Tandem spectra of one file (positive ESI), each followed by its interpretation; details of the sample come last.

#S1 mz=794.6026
111.0425:4[C6H7O2+] 121.1038:4 124.9968:7 126.1384:4 128.8926:4 135.0858:4 184.0709:100 185.0742:28 186.0764:7 204.0838:7 220.0354:6[C7H11NO5P+] 231.1084:4 339.2878:8[C21H39O3+] 361.9212:4 497.5086:4[C36H65+] 537.4985:4 605.5499:16[C39H73O4+] 606.5515:19 607.5558:6 651.5308:4 734.5262:4 792.5836:6
ether phosphatidylcholine; PC O-38:5; C46H84NO7P; [M+H]+. Observed at 13.3 min.

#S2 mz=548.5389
107.0877:13 139.0841:14 166.0948:14 211.2054:12[C14H27O+] 217.0610:12 236.2382:15 237.1488:13 252.2728:13 255.2908:13 264.2655:100 265.2678:45 270.3099:18 279.1899:16 284.2894:21 292.2945:13 293.2946:12 488.4550:13[C33H60O2+•] 492.5499:14[C34H70N+ (C2O2 lost)] 503.4180:12 510.5582:29 546.5205:17 546.5787:26
Lipid: Cer 18:1;O2/18:0 (C36H71NO3, [M+H-H2O]+). Observed at 12.4 min.

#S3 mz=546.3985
104.1070:44 119.0516:14 121.0647:36[C8H9O+] 133.0847:100 146.9781:14 147.0782:20 163.1115:21[C11H15O+] 165.0896:51[C10H13O2+] 177.1098:26 184.0658:18 209.1182:14[C15H15N+•] 247.2039:89[C17H27O+] 248.2070:15 270.3136:56[C18H40N+] 273.2209:19[C19H29O+] 291.2304:64[C19H31O2+] 292.2320:19 403.2356:19 404.2342:15 461.2666:14 487.2751:85 488.2835:26
Composition C29H56NO8+; not identified further. Observed at 7.1 min.

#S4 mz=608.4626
104.1067:58[C5H14NO+] 157.1357:12 184.0717:100[C5H15NO4P+] 186.0754:12 188.0711:12[C11H10NO2+] 219.1693:13 221.1899:12[C15H25O+] 264.2700:18 308.2775:13 309.1996:13 312.2553:12 313.1974:13 324.3846:19 325.2052:12 325.2517:13[C23H33O+] 337.2341:15 345.2874:12 353.2620:13 425.3908:19 445.8275:13 605.4364:16 608.4653:40[C32H67NO7P+ precursor]
Fragments are those of a lysophosphatidylcholine. Mass fits LPC 24:0, C32H66NO7P, as [M+H]+. Observed at 7.7 min.

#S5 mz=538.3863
104.1048:6 109.1029:8 123.1212:7 153.1616:5 155.0065:6 216.0571:5 258.2788:4[C16H36NO+] 264.2696:5 269.3050:5 282.2750:6 283.2801:6 311.2058:4 366.3722:13[C24H48NO+] 367.3699:9 397.3659:100[C25H49O3+] 398.3685:37 399.3679:7 441.2055:4 526.7151:5 536.3653:4 536.4501:5 538.3869:7[C27H57NO7P+ precursor]
lysophosphatidylethanolamine; LPE 22:0; C27H56NO7P; [M+H]+. The spectrum gives chain length, not branching or attachment site. Observed at 8.3 min.

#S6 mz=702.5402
149.1310:9[C11H17+] 184.0706:87 185.0721:9 247.2395:7[C18H31+] 250.1788:7[C15H24NO2+] 279.2599:10 280.2700:7 308.3017:8 313.2722:9[C19H37O3+] 339.2887:100[C21H39O3+] 340.2892:27 348.1305:7 364.2586:26[C18H39NO4P+] 365.2649:12 425.3910:8 438.2932:9[C21H45NO6P+] 561.4908:18 562.4905:10[C32H69NO4P+] 564.5352:33[C36H70NO3+] 565.5391:7 565.6039:7 700.4554:9
Composition C39H77NO7P+; not identified further. Class: Glycerophospholipids. Observed at 8.5 min.

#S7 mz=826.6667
118.8609:3 135.1157:3 167.1070:4 184.0721:100[C5H15NO4P+] 185.0749:10 186.0742:5 204.0868:7 223.9775:4 264.2648:7 286.0813:3 290.0826:3 302.2650:3 338.2019:3 498.3064:3 564.5353:11[C36H70NO3+] 565.5325:4 567.5588:3 628.6053:4 766.6344:3 823.6524:3 824.6480:5 826.6727:3[C48H93NO7P+ precursor]
Level 3: PC O-40:3 | C48H92NO7P | [M+H]+. Observed at 7.4 min.

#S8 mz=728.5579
125.0006:3 148.0387:3 183.7882:3 184.0719:100[C5H15NO4P+] 185.0778:5 186.0850:4 251.2321:3 307.2963:8[C21H39O+] 317.1463:4 320.2906:3 337.2690:15 338.2727:5 339.2878:23[C21H39O3+] 340.2900:4 340.3403:3 363.2911:4 374.2998:5 392.2870:7 396.9559:3 466.3211:4 589.5554:8[C39H73O3+] 684.5033:5
Composition C41H79NO7P+; not identified further. Class: Glycerophospholipids. Observed at 7.6 min.

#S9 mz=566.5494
68.9560:6 252.2659:20[C17H34N+] 264.2670:100[C18H34N+] 265.2710:21 281.2982:6 282.2770:40[C18H36NO+] 282.3163:7[C19H40N+] 283.2798:15 284.2912:15 292.2961:6 299.3060:8 300.3023:7 308.2897:9 309.2906:13 310.2951:6 311.2908:16 325.3192:8 326.3214:7 452.4917:8 506.5712:5 564.5179:18 564.6052:14
Fragments are those of a ceramide. Mass fits Cer 18:1;O2/18:0, C36H71NO3, as [M+H]+. Observed at 12.3 min.

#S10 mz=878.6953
163.0692:4 184.0716:100[C5H15NO4P+] 185.0751:14 204.0862:4 221.1339:3 227.2115:4 286.3137:4 299.2249:3 308.1940:4 313.2610:4 330.2364:5 385.2414:4 389.3806:4 399.2531:4 413.2888:4 429.3568:4 605.5445:5[C39H73O4+] 661.6132:4 751.5031:3 874.6602:7 876.6771:5 878.7028:11[C52H97NO7P+ precursor]
Lipid: PC O-44:5 (C52H96NO7P, [M+H]+). Observed at 8.5 min.

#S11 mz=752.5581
146.9785:12 161.1354:5 184.0715:100[C5H15NO4P+] 185.0744:10 186.0753:6 203.1784:7[C15H23+] 269.2258:5[C20H29+] 307.2939:10 361.2722:35[C23H37O3+] 362.2740:6 363.2877:11[C23H39O3+] 392.2927:13 466.3274:5[C23H49NO6P+] 573.4850:6[C37H65O4+] 611.5391:7[C41H71O3+] 613.5547:9[C41H73O3+] 694.5184:6[C40H73NO6P+ (C3H6O lost)] 695.4658:5 709.3754:17 710.3782:13 711.3807:13 712.3785:11
Composition C43H79NO7P+; not identified further. Class: Glycerophospholipids. Observed at 8.9 min.

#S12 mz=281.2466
91.0556:22 93.0723:20 95.0860:38[C7H11+] 105.0701:69[C8H9+] 107.0859:68[C8H11+] 109.0663:24 109.1010:59[C8H13+] 110.1043:15 111.0811:22[C7H11O+] 113.0583:19[C6H9O2+] 119.0846:100[C9H11+] 121.1016:54[C9H13+] 123.0789:28[C8H11O+] 123.1184:37 125.0992:16 133.1004:60[C10H13+] 135.1161:49[C10H15+] 137.1302:15 147.1174:24[C11H15+] 149.0199:28 149.1313:16[C11H17+] 161.1305:40
Composition C18H33O2+; not identified further. Observed at 6.9 min.

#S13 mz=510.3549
123.1175:5[C9H15+] 155.0083:10 184.0749:5 198.0494:5 198.1165:5 208.1655:5 213.0061:4 230.1841:5 240.1059:6 244.2606:5 254.2823:5[C17H36N+] 286.3096:4[C18H40NO+] 335.8623:5 338.3358:16 360.1942:5 369.3345:100[C23H45O3+] 370.3365:18 371.3345:10 397.3834:5 451.3289:19 452.3290:11 508.5769:12
Fragments are those of a lysophosphatidylethanolamine. Mass fits LPE 20:0, C25H52NO7P, as [M+H]+. Observed at 7.8 min.

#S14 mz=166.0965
94.0651:6[C6H8N+ (C2H4N2O lost)] 95.0606:6[C5H7N2+ (C3H5NO lost)] 103.0561:11 107.0602:23[C6H7N2+ (C2H5NO lost)] 108.0674:5 109.0708:4 118.0651:6 120.0759:7 121.0795:7 123.0808:6 124.0575:4 124.0862:100[C6H10N3+ (C2H2O lost)] 125.0890:13 126.8496:6 127.0444:6 131.0549:7 149.0713:5[C8H9N2O+ (NH3 lost)]
Likely formula C8H11N3O ([M+H]+, ion C8H12N3O+). Observed at 12.8 min.
Chance of each structure for C8H11N3O [M+H]+: N-(4,6-dimethylpyrimidin-2-yl)acetamide, CC(=O)Nc1nc(C)cc(C)n1 18%; none of these 82%

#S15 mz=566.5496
104.0713:17[C4H10NO2+] 123.1139:17 135.1138:18 149.0204:22 196.2109:16 239.2021:15 252.2677:39[C17H34N+] 264.2654:100 265.2686:15 268.3062:22 282.2762:45[C18H36NO+] 283.2871:26 284.2961:23 295.2292:14 308.3177:16 309.2982:28 330.1935:15 464.5156:15[C32H66N+] 530.5419:20 547.5632:15 564.5200:38 564.6165:29
Fragments are those of a ceramide. Mass fits Cer 18:1;O2/18:0, C36H71NO3, as [M+H]+. Double-bond positions are not determined. Observed at 12.9 min.

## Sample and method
Organism or sample type: Homo sapiens
MS platform: maXis
Study design: Sputum from cystic fibrosis patients was cultured at different pH values (5 to 8.5) to see how pH changes the sputum metabolome. Each patient sample is compared across the pH series, with uncultured sputum and a control series (Con) also included.
Dose: pH 5.5
Clinical group: cystic fibrosis
Treatment: culture in medium at set pH
Material: cystic fibrosis sputum
Study: WinCF pH Experiment Dec 2015
Tags: Cystic Fibrosis
Repository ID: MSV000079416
